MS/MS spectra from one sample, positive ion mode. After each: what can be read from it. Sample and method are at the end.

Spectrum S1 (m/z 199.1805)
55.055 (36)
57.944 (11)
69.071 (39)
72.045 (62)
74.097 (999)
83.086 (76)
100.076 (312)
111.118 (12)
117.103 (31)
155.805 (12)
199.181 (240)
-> Ion C11H23N2O+, likely [M+H]+ of C11H22N2O; structure open. Likely class: Organic carbonic acids and derivatives. Confidence 0.96. Elutes at 12.4 min.
Peak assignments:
  72.045 = C3H6NO+ loss of C8H17N
  74.097 = C4H12N+ loss of C7H11NO
  83.086 = C6H11+ loss of C5H12N2O
  100.076 = C5H10NO+ loss of C6H13N
  199.181 = C11H23N2O+ (precursor)
Possible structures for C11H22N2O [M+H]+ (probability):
  3-cyclohexyl-1,1-diethylurea, CCN(CC)C(=O)NC1CCCCC1: 0.20
  other: 0.80

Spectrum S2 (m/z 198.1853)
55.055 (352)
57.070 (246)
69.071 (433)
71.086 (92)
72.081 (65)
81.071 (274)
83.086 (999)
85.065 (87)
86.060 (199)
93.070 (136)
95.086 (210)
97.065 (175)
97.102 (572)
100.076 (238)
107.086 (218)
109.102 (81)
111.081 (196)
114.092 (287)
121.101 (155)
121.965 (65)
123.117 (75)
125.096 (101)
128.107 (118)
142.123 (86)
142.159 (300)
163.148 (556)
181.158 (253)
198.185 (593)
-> Composition C12H24NO+; not identified further. Likely class: Fatty Acyls. Confidence 1.00. Elutes at 12.3 min.
Peak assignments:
  55.055 = C4H7+ loss of C8H17NO
  57.070 = C4H9+ loss of C8H15NO
  69.071 = C5H9+ loss of C7H15NO
  71.086 = C5H11+ loss of C7H13NO
  72.081 = C4H10N+ loss of C8H14O
  81.071 = C6H9+ loss of C6H15NO
  83.086 = C6H11+ loss of C6H13NO
  85.065 = C5H9O+ loss of C7H15N
  86.060 = C4H8NO+ loss of C8H16
  93.070 = C7H9+ loss of C5H15NO
  95.086 = C7H11+ loss of C5H13NO
  97.065 = C6H9O+ loss of C6H15N
  97.102 = C7H13+ loss of C5H11NO
  100.076 = C5H10NO+ loss of C7H14
  107.086 = C8H11+ loss of C4H13NO
  109.102 = C8H13+ loss of C4H11NO
  111.081 = C7H11O+ loss of C5H13N
  114.092 = C6H12NO+ loss of C6H12
  121.101 = C9H13+ loss of C3H11NO
  123.117 = C9H15+ loss of C3H9NO
  125.096 = C8H13O+ loss of C4H11N
  128.107 = C7H14NO+ loss of C5H10
  142.123 = C8H16NO+ loss of C4H8
  142.159 = C9H20N+ loss of C3H4O
  163.148 = C12H19+ loss of H2O + NH3
  198.185 = C12H24NO+ (precursor)
Possible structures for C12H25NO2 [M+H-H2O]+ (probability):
  3-hydroxydodecanamide, CCCCCCCCCC(O)CC(N)=O: 0.07
  CCCCCCC(O)CCCCC(N)=O (in silico): 0.03
  other: 0.90

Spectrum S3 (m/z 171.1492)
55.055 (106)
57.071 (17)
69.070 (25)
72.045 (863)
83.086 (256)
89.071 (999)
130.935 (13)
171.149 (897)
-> Ion C9H19N2O+, likely [M+H]+ of C9H18N2O; structure open. Confidence 0.90. Elutes at 12.3 min.
Peak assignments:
  55.055 = C4H7+ loss of C5H12N2O
  72.045 = C3H6NO+ loss of C6H13N
  83.086 = C6H11+ loss of C3H8N2O
  89.071 = C3H9N2O+ loss of C6H10
  171.149 = C9H19N2O+ (precursor)
Possible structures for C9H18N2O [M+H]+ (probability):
  3-Cyclohexyl-1,1-dimethylurea, CN(C)C(=O)NC1CCCCC1: 0.28
  other: 0.72

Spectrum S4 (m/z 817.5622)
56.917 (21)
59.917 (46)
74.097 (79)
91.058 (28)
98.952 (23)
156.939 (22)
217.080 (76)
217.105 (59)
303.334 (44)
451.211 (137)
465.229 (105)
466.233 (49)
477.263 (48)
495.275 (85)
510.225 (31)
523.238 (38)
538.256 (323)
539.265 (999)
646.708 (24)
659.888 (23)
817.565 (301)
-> No annotation. Elutes at 12.5 min.

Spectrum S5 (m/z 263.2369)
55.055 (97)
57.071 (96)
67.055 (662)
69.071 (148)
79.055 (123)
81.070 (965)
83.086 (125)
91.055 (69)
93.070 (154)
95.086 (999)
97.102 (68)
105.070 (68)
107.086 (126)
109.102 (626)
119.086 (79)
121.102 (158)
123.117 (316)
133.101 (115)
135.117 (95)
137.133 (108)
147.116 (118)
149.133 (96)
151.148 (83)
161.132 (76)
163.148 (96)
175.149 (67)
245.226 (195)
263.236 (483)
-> Composition C18H31O+; not identified further. Likely class: Fatty Acyls. Confidence 1.00. Elutes at 12.4 min.
Peak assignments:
  55.055 = C4H7+
  57.071 = C4H9+
  67.055 = C5H7+ loss of C13H24O
  69.071 = C5H9+ loss of C13H22O
  79.055 = C6H7+ loss of C12H24O
  81.070 = C6H9+ loss of C12H22O
  83.086 = C6H11+ loss of C12H20O
  91.055 = C7H7+ loss of C11H24O
  93.070 = C7H9+ loss of C11H22O
  95.086 = C7H11+ loss of C11H20O
  97.102 = C7H13+ loss of C11H18O
  105.070 = C8H9+ loss of C10H22O
  107.086 = C8H11+ loss of C10H20O
  109.102 = C8H13+ loss of C10H18O
  119.086 = C9H11+ loss of C9H20O
  121.102 = C9H13+ loss of C9H18O
  123.117 = C9H15+ loss of C9H16O
  133.101 = C10H13+ loss of C8H18O
  135.117 = C10H15+ loss of C8H16O
  137.133 = C10H17+ loss of C8H14O
  147.116 = C11H15+ loss of C7H16O
  149.133 = C11H17+ loss of C7H14O
  151.148 = C11H19+ loss of C7H12O
  161.132 = C12H17+ loss of C6H14O
  163.148 = C12H19+ loss of C6H12O
  175.149 = C13H19+ loss of C5H12O
  245.226 = C18H29+ loss of H2O
  263.236 = C18H31O+ (precursor)

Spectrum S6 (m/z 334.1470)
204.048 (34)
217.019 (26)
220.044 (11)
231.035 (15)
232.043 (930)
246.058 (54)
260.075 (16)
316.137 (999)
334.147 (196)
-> Ion C18H24NO3S+, likely [M+H]+ of C18H23NO3S; structure open. Confidence 0.78. Elutes at 12.4 min.
Peak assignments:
  232.043 = C12H10NO2S+ loss of C6H14O
  246.058 = C13H12NO2S+ loss of C5H12O
  316.137 = C18H22NO2S+ loss of H2O
  334.147 = C18H24NO3S+ (precursor)

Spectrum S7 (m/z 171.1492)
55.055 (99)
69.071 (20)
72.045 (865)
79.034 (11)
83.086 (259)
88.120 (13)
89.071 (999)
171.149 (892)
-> Ion C9H19N2O+, likely [M+H]+ of C9H18N2O; structure open. Confidence 0.91. Elutes at 12.4 min.
Peak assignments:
  55.055 = C4H7+ loss of C5H12N2O
  72.045 = C3H6NO+ loss of C6H13N
  83.086 = C6H11+ loss of C3H8N2O
  89.071 = C3H9N2O+ loss of C6H10
  171.149 = C9H19N2O+ (precursor)
Possible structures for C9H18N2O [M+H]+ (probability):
  3-Cyclohexyl-1,1-dimethylurea, CN(C)C(=O)NC1CCCCC1: 0.28
  other: 0.72

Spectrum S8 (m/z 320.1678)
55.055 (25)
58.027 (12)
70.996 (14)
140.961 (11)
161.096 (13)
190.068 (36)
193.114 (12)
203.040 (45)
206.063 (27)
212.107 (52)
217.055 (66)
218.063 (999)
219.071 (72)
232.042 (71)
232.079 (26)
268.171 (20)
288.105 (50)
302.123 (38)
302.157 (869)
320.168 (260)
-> Unknown. Elutes at 12.4 min.

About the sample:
Species: Stanieria cyanosphaera SAG 33.87
Acquired on: Q Exactive HF
Study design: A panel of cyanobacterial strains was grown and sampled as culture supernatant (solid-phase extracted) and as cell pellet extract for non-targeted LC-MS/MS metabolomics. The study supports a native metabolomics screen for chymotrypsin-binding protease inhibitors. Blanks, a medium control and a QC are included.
Preparation in this study: Supernatant SPE or methanol-water (4:1) cell pellet extraction; Kinetex C18 micro-flow column, positive ESI, data-dependent MS/MS on Q Exactive HF.
Extract: solid-phase extraction of supernatant
Material: culture supernatant (SPE)
Method: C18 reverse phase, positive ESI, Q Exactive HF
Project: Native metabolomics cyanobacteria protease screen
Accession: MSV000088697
